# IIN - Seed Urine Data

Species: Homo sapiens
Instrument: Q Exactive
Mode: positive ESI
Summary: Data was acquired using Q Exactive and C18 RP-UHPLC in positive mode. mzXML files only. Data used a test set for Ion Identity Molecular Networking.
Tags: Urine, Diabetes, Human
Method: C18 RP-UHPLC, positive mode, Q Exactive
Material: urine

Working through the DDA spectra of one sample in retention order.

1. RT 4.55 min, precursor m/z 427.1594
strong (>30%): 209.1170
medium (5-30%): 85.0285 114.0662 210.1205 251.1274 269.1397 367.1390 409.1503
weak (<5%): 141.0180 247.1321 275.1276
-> Fragments: 367.1390 C18H23O8+, 251.1274 C14H19O4+, 209.1170 C12H17O3+, 85.0285 C4H5O2+. Ion formula C20H27O10+; adduct and structure open.

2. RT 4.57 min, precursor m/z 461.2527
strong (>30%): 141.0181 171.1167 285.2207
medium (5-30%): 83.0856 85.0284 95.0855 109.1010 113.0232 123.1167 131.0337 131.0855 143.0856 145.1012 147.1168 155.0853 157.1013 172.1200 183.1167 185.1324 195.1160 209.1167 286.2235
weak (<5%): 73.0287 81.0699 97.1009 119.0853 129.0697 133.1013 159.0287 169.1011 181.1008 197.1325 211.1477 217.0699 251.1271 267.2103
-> Ion formula C26H37O7+; adduct and structure open.

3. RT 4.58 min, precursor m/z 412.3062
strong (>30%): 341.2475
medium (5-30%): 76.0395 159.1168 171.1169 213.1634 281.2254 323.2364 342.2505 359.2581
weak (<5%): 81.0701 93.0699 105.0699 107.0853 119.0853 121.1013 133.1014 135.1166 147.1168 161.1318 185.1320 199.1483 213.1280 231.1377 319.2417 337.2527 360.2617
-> Main product ions: 359.2581 C23H35O3+, 341.2475 C23H33O2+, 323.2364 C23H31O+, 281.2254 C21H29+, 213.1634 C16H21+, 159.1168 C12H15+. Ion formula C23H42NO5+; adduct and structure open. Likely class: Steroids and steroid derivatives.

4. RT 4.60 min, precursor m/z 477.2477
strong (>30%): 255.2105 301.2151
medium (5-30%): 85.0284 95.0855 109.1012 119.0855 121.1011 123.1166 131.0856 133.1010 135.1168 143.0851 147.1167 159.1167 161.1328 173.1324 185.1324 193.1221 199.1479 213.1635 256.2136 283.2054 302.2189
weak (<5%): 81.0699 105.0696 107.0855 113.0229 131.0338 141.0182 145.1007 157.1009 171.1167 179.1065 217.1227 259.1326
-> Assigned ions: 301.2151 C20H29O2+, 255.2105 C19H27+, 173.1324 C13H17+, 147.1167 C11H15+. Ion formula C26H37O8+; adduct and structure open.

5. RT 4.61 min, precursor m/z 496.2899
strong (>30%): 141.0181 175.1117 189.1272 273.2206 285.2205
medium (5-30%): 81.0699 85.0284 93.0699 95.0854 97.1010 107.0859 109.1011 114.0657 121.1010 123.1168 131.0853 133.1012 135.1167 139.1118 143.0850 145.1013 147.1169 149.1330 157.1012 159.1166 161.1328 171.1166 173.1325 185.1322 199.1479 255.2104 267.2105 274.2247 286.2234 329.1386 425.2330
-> Main product ions: 285.2205 C20H29O+, 273.2206 C19H29O+, 189.1272 C13H17O+, 141.0181 C6H5O4+. Ion C26H42NO8+, likely [M+NH4]+ of C26H38O8; structure open.

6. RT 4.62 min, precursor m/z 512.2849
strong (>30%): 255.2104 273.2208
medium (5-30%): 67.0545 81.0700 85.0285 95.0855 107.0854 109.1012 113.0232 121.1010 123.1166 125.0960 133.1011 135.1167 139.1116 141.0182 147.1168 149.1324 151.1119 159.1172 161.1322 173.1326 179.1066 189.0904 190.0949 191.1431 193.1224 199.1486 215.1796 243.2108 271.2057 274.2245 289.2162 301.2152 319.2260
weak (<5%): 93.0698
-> Fragments: 319.2260 C20H31O3+, 301.2152 C20H29O2+, 273.2208 C19H29O+, 255.2104 C19H27+. Ion C26H42NO9+, likely [M+NH4]+ of C26H38O9; structure open.

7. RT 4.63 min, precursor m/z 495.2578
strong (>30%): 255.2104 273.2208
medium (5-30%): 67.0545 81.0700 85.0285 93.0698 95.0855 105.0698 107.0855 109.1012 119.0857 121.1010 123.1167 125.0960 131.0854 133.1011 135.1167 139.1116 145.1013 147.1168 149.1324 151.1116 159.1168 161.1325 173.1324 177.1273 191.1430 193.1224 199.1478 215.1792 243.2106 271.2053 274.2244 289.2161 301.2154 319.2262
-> Main product ions: 273.2208 C19H29O+, 255.2104 C19H27+, 139.1116 C9H15O+, 81.0700 C6H9+. Ion formula C26H39O9+; adduct and structure open.

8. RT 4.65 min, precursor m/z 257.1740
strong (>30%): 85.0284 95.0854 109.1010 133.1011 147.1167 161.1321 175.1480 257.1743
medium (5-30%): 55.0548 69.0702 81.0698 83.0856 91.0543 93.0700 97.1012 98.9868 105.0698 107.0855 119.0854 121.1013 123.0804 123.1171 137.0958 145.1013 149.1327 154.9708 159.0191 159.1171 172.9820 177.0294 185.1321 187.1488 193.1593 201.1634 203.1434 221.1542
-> Peaks explained: 175.1480 C13H19+, 133.1011 C10H13+, 109.1010 C8H13+, 85.0284 C4H5O2+. Tentative composition C14H25O4+.

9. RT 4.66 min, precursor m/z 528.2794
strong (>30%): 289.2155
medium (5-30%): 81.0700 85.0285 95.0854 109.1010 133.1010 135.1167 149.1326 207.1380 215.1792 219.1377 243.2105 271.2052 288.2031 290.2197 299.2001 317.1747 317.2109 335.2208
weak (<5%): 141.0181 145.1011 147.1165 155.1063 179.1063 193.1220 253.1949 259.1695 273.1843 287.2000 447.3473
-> Fragment formulas: 289.2155 C19H29O2+, 207.1380 C13H19O2+. Ion C26H42NO10+, likely [M+NH4]+ of C26H38O10; structure open.

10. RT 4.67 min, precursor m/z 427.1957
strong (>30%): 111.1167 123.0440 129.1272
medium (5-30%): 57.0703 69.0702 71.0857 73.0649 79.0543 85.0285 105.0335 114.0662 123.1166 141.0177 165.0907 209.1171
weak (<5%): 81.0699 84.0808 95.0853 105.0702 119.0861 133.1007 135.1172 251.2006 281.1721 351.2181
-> Assigned ions: 129.1272 C8H17O+, 123.0440 C7H7O2+. Ion C21H31O9+, likely [M+H]+ of C21H30O9; structure open.

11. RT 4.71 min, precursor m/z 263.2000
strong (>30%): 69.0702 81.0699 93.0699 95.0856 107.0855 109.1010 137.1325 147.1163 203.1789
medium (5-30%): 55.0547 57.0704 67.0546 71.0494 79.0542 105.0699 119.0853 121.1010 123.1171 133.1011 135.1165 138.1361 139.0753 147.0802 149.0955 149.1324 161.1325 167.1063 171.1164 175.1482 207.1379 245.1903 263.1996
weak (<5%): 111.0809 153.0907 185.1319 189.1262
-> Fragment formulas: 137.1325 C10H17+, 95.0856 C7H11+. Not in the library, but it fragments like b-Caryophyllene oxide (C=C1CCC2OC2(C)CCC2C1CC2(C)C) offset by +42.0106 = +C2H2O. 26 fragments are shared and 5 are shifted. Likely C17H26O2, observed as [M+H]+. Probably an acetyl group added; the site is not known. The scaffold is a hypothesis.

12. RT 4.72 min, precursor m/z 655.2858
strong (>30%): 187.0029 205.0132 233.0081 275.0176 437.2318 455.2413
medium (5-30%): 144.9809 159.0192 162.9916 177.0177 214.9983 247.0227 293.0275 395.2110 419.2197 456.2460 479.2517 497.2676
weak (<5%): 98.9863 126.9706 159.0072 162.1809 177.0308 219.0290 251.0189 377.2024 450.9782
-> Not annotated.

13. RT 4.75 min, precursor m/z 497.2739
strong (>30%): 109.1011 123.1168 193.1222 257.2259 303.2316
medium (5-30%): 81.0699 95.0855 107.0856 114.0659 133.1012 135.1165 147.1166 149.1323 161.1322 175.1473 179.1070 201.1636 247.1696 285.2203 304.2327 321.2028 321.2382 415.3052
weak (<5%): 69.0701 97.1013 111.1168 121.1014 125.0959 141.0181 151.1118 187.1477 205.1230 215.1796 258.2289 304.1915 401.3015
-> Main product ions: 303.2316 C20H31O2+, 257.2259 C19H29+, 193.1222 C12H17O2+, 133.1012 C10H13+, 123.1168 C9H15+, 109.1011 C8H13+. Ion formula C26H41O9+; adduct and structure open.

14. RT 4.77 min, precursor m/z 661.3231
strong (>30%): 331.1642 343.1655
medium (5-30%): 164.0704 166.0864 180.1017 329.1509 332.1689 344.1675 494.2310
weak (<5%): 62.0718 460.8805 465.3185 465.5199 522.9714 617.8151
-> Fragments: 343.1655 C19H23N2O4+, 331.1642 C18H23N2O4+, 180.1017 C10H14NO2+, 164.0704 C9H10NO2+. Ion C36H45N4O8+, likely [M+H]+ of C36H44N4O8; structure open. Likely class: Tetrapyrroles and derivatives.
Possible structures for C36H44N4O8 [M+H]+ (probability): coproporphyrinogen III, Cc1c2[nH]c(c1CCC(=O)O)Cc1[nH]c(c(CCC(=O)O)c1C)Cc1[nH]c(c(CCC(=O)O)c1C)Cc1[nH]c(c(C)c1CCC(=O)O)C2 0.45; Coproporphyrinogen I, Cc1c2[nH]c(c1CCC(=O)O)Cc1[nH]c(c(CCC(=O)O)c1C)Cc1[nH]c(c(CCC(=O)O)c1C)Cc1[nH]c(c(CCC(=O)O)c1C)C2 0.29; Cc1c2[nH]c(c1CCC(=O)O)Cc1[nH]c(c(CCC(=O)O)c1C)Cc1[nH]c(c(C)c1CCC(=O)O)Cc1[nH]c(c(C)c1CCC(=O)O)C2 0.07; Cc1c2[nH]c(c1CCC(=O)O)Cc1[nH]c(c(C)c1CCC(=O)O)Cc1[nH]c(c(CCC(=O)O)c1C)Cc1[nH]c(c(C)c1CCC(=O)O)C2 0.06; something else 0.13

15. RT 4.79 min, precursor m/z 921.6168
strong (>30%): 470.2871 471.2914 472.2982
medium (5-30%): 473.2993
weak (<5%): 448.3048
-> Ion formula C52H86N2NaO10+; adduct and structure open. Likely class: Steroids and steroid derivatives.
Possible structures for C26H43NO5 [2M+Na]+ (probability): glycodeoxycholic acid, CC(CCC(=O)NCC(=O)O)C1CCC2C3CCC4CC(O)CCC4(C)C3CC(O)C12C 0.06; Glycoursodeoxycholic acid, CC(CCC(=O)NCC(=O)O)C1CCC2C3C(O)CC4CC(O)CCC4(C)C3CCC12C 0.05; Glycohyodeoxycholic acid, CC(CCC(=O)NCC(=O)O)C1CCC2C3CC(O)C4CC(O)CCC4(C)C3CCC12C 0.03; something else 0.86

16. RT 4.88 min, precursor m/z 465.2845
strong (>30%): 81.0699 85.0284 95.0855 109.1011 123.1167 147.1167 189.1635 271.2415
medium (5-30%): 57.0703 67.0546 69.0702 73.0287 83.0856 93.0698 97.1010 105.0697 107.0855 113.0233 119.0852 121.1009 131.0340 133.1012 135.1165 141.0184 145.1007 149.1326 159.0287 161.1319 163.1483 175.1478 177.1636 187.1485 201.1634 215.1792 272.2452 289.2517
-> Fragments: 271.2415 C20H31+, 147.1167 C11H15+, 123.1167 C9H15+, 109.1011 C8H13+. Ion formula C26H41O7+; adduct and structure open.

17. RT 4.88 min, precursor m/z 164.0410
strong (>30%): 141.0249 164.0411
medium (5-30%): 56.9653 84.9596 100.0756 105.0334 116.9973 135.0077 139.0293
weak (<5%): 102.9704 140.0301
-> Not annotated.

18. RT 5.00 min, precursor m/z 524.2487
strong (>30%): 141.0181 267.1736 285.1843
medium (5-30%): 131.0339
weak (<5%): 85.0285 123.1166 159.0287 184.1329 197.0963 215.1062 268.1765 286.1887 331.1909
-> Assigned ions: 285.1843 C19H25O2+, 267.1736 C19H23O+, 141.0181 C6H5O4+. Ion C26H38NO10+, likely [M+NH4]+ of C26H34O10; structure open.
